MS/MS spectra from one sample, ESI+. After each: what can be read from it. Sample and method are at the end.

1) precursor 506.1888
strong (>30%): 159.0923 [C10H11N2+]
medium (5-30%): 70.0661 [C4H8N+] 84.0817 [C5H10N+] 86.0973 [C5H12N+] 88.0402 [C3H6NO2+] 110.0720 [C5H8N3+] 120.0815 [C8H10N+] 130.0658 [C9H8N+] 132.0814 [C9H10N+] 187.0877 [C11H11N2O+] 274.1198 [C14H16N3O3+] 275.1035 [C14H15N2O4+]
weak (<5%): 72.0817 [C4H10N+] 89.0606 100.0401 [C4H6NO2+] 116.0712 [C5H10NO2+] 156.0772 160.0963 181.0504 215.0672 256.1090 284.1047 [C15H14N3O3+]
Assignment: C22H28N5O9+; most likely C22H27N5O9 as [M+H]+. No structure assigned. Class: Polypeptides. Estimated probability 0.98. RT = 10.6 min

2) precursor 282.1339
strong (>30%): 86.0608 [C4H8NO+] 104.0712 [C4H10NO2+] 137.0601 [C8H9O2+] 179.0707 [C10H11O3+]
medium (5-30%): 87.0448 [C4H7O2+]
weak (<5%): 69.0344 84.0816 89.0605 132.0772 135.0809 138.0637 144.0812 151.0760 175.0759 180.0743 187.1126 201.1283 203.1075 229.1231 247.1337 265.1443 282.1337 [precursor]
Assignment: C14H20NO5+; most likely C14H19NO5 as [M+H]+. No structure assigned. Estimated probability 0.99. RT = 10.6 min.
Possible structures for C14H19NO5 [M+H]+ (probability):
  COc1cc(CCC(=O)NCCCC(=O)O)ccc1O (48%)
  not listed (52%)

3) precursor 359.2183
strong (>30%): 84.0816 [C5H10N+] 86.0972 [C5H12N+] 128.0712 [C6H10NO2+] 140.0711 [C7H10NO2+] 155.1184 [C8H15N2O+] 245.1140 [C10H17N2O5+]
medium (5-30%): 70.0661 [C4H8N+] 96.0815 [C6H10N+] 110.0720 113.1080 [C6H13N2+] 116.0712 [C5H10NO2+] 120.0814 [C8H10N+] 130.0868 [C6H12NO2+] 138.0918 [C8H12NO+] 142.0869 [C7H12NO2+] 199.1086 [C9H15N2O3+] 201.1242 [C9H17N2O3+] 203.1035 [C8H15N2O4+] 215.1400 [C10H19N2O3+] 227.1033 [C10H15N2O4+] 313.2133 [C16H29N2O4+] 345.1316
Assignment: C17H31N2O6+; most likely C17H30N2O6 as [M+H]+. No structure assigned. Class: Carboxylic acids and derivatives. Estimated probability 0.95. RT = 10.6 min

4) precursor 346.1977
strong (>30%): 74.0610 [C3H8NO+] 86.0973 [C5H12N+]
medium (5-30%): 56.0505 [C3H6N+] 58.0662 [C3H8N+] 70.0661 [C4H8N+] 72.0817 [C4H10N+] 84.0816 [C5H10N+] 86.0609 [C4H8NO+] 110.0721 [C5H8N3+] 114.0557 [C5H8NO2+] 116.0712 [C5H10NO2+] 132.1025 [C6H14NO2+] 141.1393 [C8H17N2+] 169.1341 [C9H17N2O+] 187.1449 [C9H19N2O2+] 211.0761 215.1398 [C10H19N2O3+] 233.1505 [C10H21N2O4+] 243.1349 [C11H19N2O4+] 282.1823 [C14H24N3O3+] 286.1770 [C13H24N3O4+] 328.1881 [C15H26N3O5+]
Assignment: C15H28N3O6+; most likely C15H27N3O6 as [M+H]+. No structure assigned. Estimated probability 0.91. RT = 10.6 min

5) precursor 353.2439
strong (>30%): 84.0816 [C5H10N+] 335.2342 [C19H31N2O3+] 353.2449 [precursor]
medium (5-30%): 70.0661 [C4H8N+] 72.0818 [C4H10N+] 84.0452 [C4H6NO+] 86.0973 [C5H12N+] 110.0720 116.0712 [C5H10NO2+] 120.0815 [C8H10N+] 130.0868 [C6H12NO2+] 137.0604 [C8H9O2+] 140.0348 [C6H6NO3+] 156.0773 206.1547 [C13H20NO+] 224.1653 [C13H22NO2+] 272.2011 [C18H26NO+] 290.2126 [C18H28NO2+] 308.2245 [C18H30NO3+] 336.1920
weak (<5%): 178.0868 [C10H12NO2+] 236.0375
Assignment: Formula only (level 4): C19H32N2O4, [M+H]+. RT = 10.6 min

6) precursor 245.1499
strong (>30%): 86.0973 [C5H12N+] 114.0556 [C5H8NO2+] 182.1183 [C10H16NO2+] 209.1300 [C11H17N2O2+]
medium (5-30%): 81.0707 [C6H9+] 84.0816 [C5H10N+] 86.0609 [C4H8NO+] 107.0863 [C8H11+] 109.0655 [C7H9O+] 115.0396 [C5H7O3+] 121.1018 [C9H13+] 133.0653 [C9H9O+] 133.1016 [C10H13+] 144.0450 163.1123 169.0866 [C9H13O3+] 191.1072 199.0874 210.1134 [C11H16NO3+] 227.0858 227.1405 [C11H19N2O3+] 228.1236 [C11H18NO4+]
Assignment: C11H21N2O4+; most likely C11H20N2O4 as [M+H]+. No structure assigned. Class: Carboxylic acids and derivatives. Estimated probability 0.77. RT = 10.6 min

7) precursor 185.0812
strong (>30%): 85.0292 [C4H5O2+] 93.0706 [C7H9+] 95.0863 [C7H11+] 97.0656 [C6H9O+] 107.0862 [C8H11+] 121.0655 [C8H9O+] 121.1018 123.0810 [C8H11O+] 125.0603 [C7H9O2+] 125.0966 139.0759 [C8H11O2+] 139.1122 149.0966 167.0708 [C9H11O3+] 167.1073
medium (5-30%): 69.0708 [C5H9+] 71.0501 [C4H7O+] 79.0551 [C6H7+] 81.0708 [C6H9+] 111.0811 [C7H11O+] 117.9804 127.0397 [C6H7O3+]
Assignment: C9H13O4+; most likely C9H12O4 as [M+H]+. No structure assigned. Estimated probability 0.83. RT = 10.6 min

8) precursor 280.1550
strong (>30%): 86.0972 [C5H12N+] 88.0401 [C3H6NO2+] 120.0814 [C8H10N+] 144.1024 [C7H14NO2+] 149.0239 [C8H5O3+] 234.1495 [C14H20NO2+] 280.1560 [precursor]
medium (5-30%): 70.0661 [C4H8N+] 72.0817 [C4H10N+] 84.0816 [C5H10N+] 87.1005 110.0720 116.0712 [C5H10NO2+] 116.1076 [C6H14NO+] 121.0848 147.0446 [C9H7O2+] 150.0273 163.0397 [C9H7O3+] 166.0864 [C9H12NO2+] 188.1439 [C13H18N+] 234.0233 262.1091
Assignment: Ion formula C15H22NO4+; adduct and structure open. Class: Carboxylic acids and derivatives. Estimated probability 1.00. RT = 10.7 min

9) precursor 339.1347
strong (>30%): 148.0761 [C9H10NO+] 194.0820 [C10H12NO3+] 236.1076 [C16H14NO+]
medium (5-30%): 84.0816 [C5H10N+] 107.0498 [C7H7O+] 165.0552 [C9H9O3+] 169.0766 [C11H9N2+] 293.1293 [C18H17N2O2+] 321.1242 [C19H17N2O3+]
weak (<5%): 70.0661 [C4H8N+] 86.0973 [C5H12N+] 110.0719 120.0814 123.0446 130.0657 147.0447 158.0604 166.0870 208.0610 [C10H10NO4+] 215.0826 [C12H11N2O2+] 237.1108 339.1375 [precursor]
Assignment: C19H19N2O4+; most likely C19H18N2O4 as [M+H]+. No structure assigned. Class: Carboxylic acids and derivatives. Estimated probability 0.87. RT = 10.7 min.
Possible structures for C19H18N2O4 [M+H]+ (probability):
  O=C(CNC(Cc1ccc(O)cc1)C(=O)O)c1c[nH]c2ccccc12 (in silico) (11%)
  not listed (89%)

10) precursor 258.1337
strong (>30%): 117.0704 [C9H9+] 163.0758 [C10H11O2+] 177.0916 [C11H13O2+] 195.1022 [C11H15O3+]
medium (5-30%): 81.0343 [C5H5O+] 119.0861 [C9H11+] 135.0809 [C9H11O+] 149.0965 [C10H13O+] 159.0810 [C11H11O+] 205.0867 [C12H13O3+] 223.0971 [C12H15O4+] 240.1603
weak (<5%): 70.0660 83.0500 84.0816 86.0972 91.0550 93.0706 121.0654 [C8H9O+] 131.0860 187.0760 241.1080 [C12H17O5+]
Assignment: Ion formula C12H20NO5+; adduct and structure open. Estimated probability 1.00. RT = 10.9 min

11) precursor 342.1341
strong (>30%): 86.0972 [C5H12N+] 107.0498 [C7H7O+] 116.0712 [C5H10NO2+] 325.1081 [C19H17O5+] 342.1348 [precursor]
medium (5-30%): 70.0661 [C4H8N+] 114.0556 [C5H8NO2+] 199.1449 219.0659 [C12H11O4+] 324.1241 [C19H18NO4+]
weak (<5%): 72.0817 [C4H10N+] 84.0816 [C5H10N+] 86.0608 110.0719 123.0446 203.0709 205.0504 227.1398 229.1554 299.0924 313.1079 326.1114
Assignment: Ion formula probably C19H20NO5+. Estimated probability 0.59. RT = 10.9 min

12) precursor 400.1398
strong (>30%): 116.0712 [C5H10NO2+] 179.0345 [C9H7O4+] 285.0766 [C16H13O5+]
medium (5-30%): 70.0661 [C4H8N+] 86.0972 [C5H12N+] 107.0498 [C7H7O+] 165.0188 [C8H5O4+]
weak (<5%): 72.0817 [C4H10N+] 84.0453 84.0816 [C5H10N+] 110.0719 120.0815 130.0504 172.0610 183.0297 [C8H7O5+] 286.0804 308.0929 336.0885
Assignment: Ion formula C21H22NO7+; adduct and structure open. Estimated probability 0.98. RT = 11.0 min

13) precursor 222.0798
strong (>30%): 57.0709 [C4H9+] 58.9960 [C2H3S+] 84.0816 [C5H10N+] 86.9907 [C3H3OS+] 100.0764 [C5H10NO+] 134.0639 [C5H12NOS+] 176.0745 [C7H14NO2S+]
medium (5-30%): 55.0189 [C3H3O+] 73.0294 [C3H5O2+] 77.0064 [C2H5OS+] 83.0738 89.0242 [C3H5O3+] 102.0015 [C3H4NOS+] 102.9855 [C3H3O2S+] 105.0012 [C3H5O2S+] 111.0811 [C7H11O+] 118.0869 [C5H12NO2+] 120.9960 [C3H5O3S+] 148.0068 [C4H6NO3S+] 180.0300 204.0302 222.0798 [precursor]
Assignment: C8H16NO4S+; most likely C8H15NO4S as [M+H]+. No structure assigned. Estimated probability 0.91. RT = 11.1 min

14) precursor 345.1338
strong (>30%): 211.0760 [C14H11O2+] 225.0917 [C15H13O2+]
medium (5-30%): 81.0707 [C6H9+] 245.0969 [C18H13O+] 249.0918 [C17H13O2+] 263.1076 [C18H15O2+] 273.0919 [C19H13O2+] 291.1024 [C19H15O3+]
weak (<5%): 69.0709 84.0816 86.0972 97.0655 99.0812 [C6H11O+] 212.0799 223.0766 253.0863 [C16H13O3+] 267.1024 285.0770 291.1959 299.1120 309.1128 327.0884
Assignment: C19H21O6+; most likely C19H20O6 as [M+H]+. No structure assigned. Estimated probability 0.79. RT = 11.2 min.
Possible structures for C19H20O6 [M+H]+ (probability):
  carpinontriol B, O=C1CCc2ccc(O)c(c2)-c2cc(ccc2O)CC(O)C(O)C1O (9%)
  O=C1CC(O)Cc2ccc(O)c(c2)-c2cc(ccc2O)CC(O)C1O (5%)
  Carpinontriol A, O=C1CC(O)C(O)Cc2ccc(O)c(c2)-c2cc(ccc2O)CC1O (4%)
  not listed (82%)

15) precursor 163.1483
strong (>30%): 57.0709 [C4H9+] 89.0605 93.0706 [C7H9+] 107.0861 [C8H11+] 121.1017 [C9H13+] 135.1173 [C10H15+] 163.1485 [precursor]
medium (5-30%): 55.0553 [C4H7+] 73.0657 79.0551 [C6H7+] 81.0707 [C6H9+] 83.0864 [C6H11+] 91.0549 [C7H7+] 101.0969 107.0498 107.0709 117.0705 121.0652 131.0496 135.0807 145.0654 145.1017
Assignment: Ion formula C12H19+; adduct and structure open. May be an in-source fragment. Estimated probability 0.98. RT = 11.2 min

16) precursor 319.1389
strong (>30%): 81.0706 [C6H9+] 125.0965 [C8H13O+]
medium (5-30%): 85.0291 [C4H5O2+] 107.0861 [C8H11+] 113.0239 [C5H5O3+] 131.0343 [C5H7O4+] 141.0186 [C6H5O4+] 143.1070 [C8H15O2+] 159.0293 [C6H7O5+]
weak (<5%): 59.0501 69.0344 69.0708 71.0136 73.0293 [C3H5O2+] 83.0863 97.0291 97.0655 97.1019 99.0083 99.0812 103.0396 126.0998
Assignment: Ion formula C14H23O8+; adduct and structure open. Estimated probability 0.99. RT = 11.2 min

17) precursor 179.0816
strong (>30%): 179.0824 [precursor]
medium (5-30%): 119.0861 133.0764 [C8H9N2+] 133.1017 161.0716 [C9H9N2O+] 161.0965
weak (<5%): 57.0709 59.0502 [C3H7O+] 81.0708 [C6H9+] 91.0550 [C7H7+] 95.0499 [C6H7O+] 95.0863 [C7H11+] 105.0705 [C8H9+] 107.0862 [C8H11+] 109.0655 [C7H9O+] 121.0654 [C8H9O+] 123.0811 [C8H11O+] 134.0845 [C8H10N2+•] 137.0603 [C8H9O2+] 137.0965 161.0599 161.1329
Assignment: Ion formula C9H11N2O2+; adduct and structure open. Estimated probability 0.98. RT = 11.3 min

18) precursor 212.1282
strong (>30%): 109.1018 [C8H13+]
medium (5-30%): 67.0552 [C5H7+] 76.0402 81.0707 [C6H9+] 99.0812 [C6H11O+] 135.1173 156.0661 [C7H10NO3+] 166.1232 [C10H16NO+] 212.1291 [precursor]
weak (<5%): 69.0708 [C5H9+] 93.0706 [C7H9+] 95.0863 [C7H11+] 107.0862 [C8H11+] 110.0610 110.1049 128.0710 [C6H10NO2+] 133.1016 137.0968 [C9H13O+] 149.0966 166.1593 194.1166 195.0296
Assignment: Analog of FA 9:2; mass difference +57.0215, +C2H3NO. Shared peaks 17, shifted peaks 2. Likely C11H17NO3, observed as [M+H]+. Treat the relationship as a lead only. RT = 11.5 min

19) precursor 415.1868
strong (>30%): 120.0814 [C8H10N+] 162.0919 [C10H12NO+] 166.0868 [C9H12NO2+]
medium (5-30%): 70.0661 [C4H8N+] 72.0817 [C4H10N+] 89.0605 190.0870 [C11H12NO2+] 208.0977 [C11H14NO3+]
weak (<5%): 81.0708 84.0816 86.0973 [C5H12N+] 107.0499 116.0712 130.0868 133.0865 159.0923 188.0739 239.1760 240.1601 [C13H22NO3+] 255.1752 257.1870 397.3091
Assignment: Ion formula C22H27N2O6+; adduct and structure open. Class: Carboxylic acids and derivatives. Estimated probability 0.98. RT = 11.5 min.
Possible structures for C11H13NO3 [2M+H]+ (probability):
  N-acetylphenylalanine, CC(=O)NC(Cc1ccccc1)C(=O)O (30%)
  not listed (70%)

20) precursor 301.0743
strong (>30%): 179.0709 [C10H11O3+] 211.0430 [C10H11O3S+]
medium (5-30%): 55.0188 [C3H3O+] 70.0661 73.0293 [C3H5O2+] 85.0115 [C4H5S+] 89.0063 [C3H5OS+] 103.0219 [C4H7OS+] 105.0012 [C3H5O2S+] 116.0712 131.0166 [C5H7O2S+] 147.0446 [C9H7O2+] 149.0272 [C5H9O3S+] 151.0395 [C8H7O3+] 155.0166 [C7H7O2S+] 169.0323 [C8H9O2S+] 175.0760 [C11H11O2+] 209.0639 [C11H13O2S+] 257.1042 [C12H17O6+]
weak (<5%): 86.9907 125.0603 [C7H9O2+] 255.1137
Assignment: C13H17O6S+; most likely C13H16O6S as [M+H]+. No structure assigned. Class: Organooxygen compounds. Estimated probability 0.98. RT = 11.5 min.
Possible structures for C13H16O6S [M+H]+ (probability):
  COc1cc(C(=O)CCSCC(O)C(=O)O)ccc1O (in silico) (22%)
  not listed (78%)

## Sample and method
Organism: Mus musculus
Instrument: Q-Exactive
Study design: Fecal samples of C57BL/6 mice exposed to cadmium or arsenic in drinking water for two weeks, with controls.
Sample metadata: medium: drinking water; method: nanoLC Q-Exactive positive DDA; time: 2 weeks exposure; strain: C57BL/6; material: feces
Study: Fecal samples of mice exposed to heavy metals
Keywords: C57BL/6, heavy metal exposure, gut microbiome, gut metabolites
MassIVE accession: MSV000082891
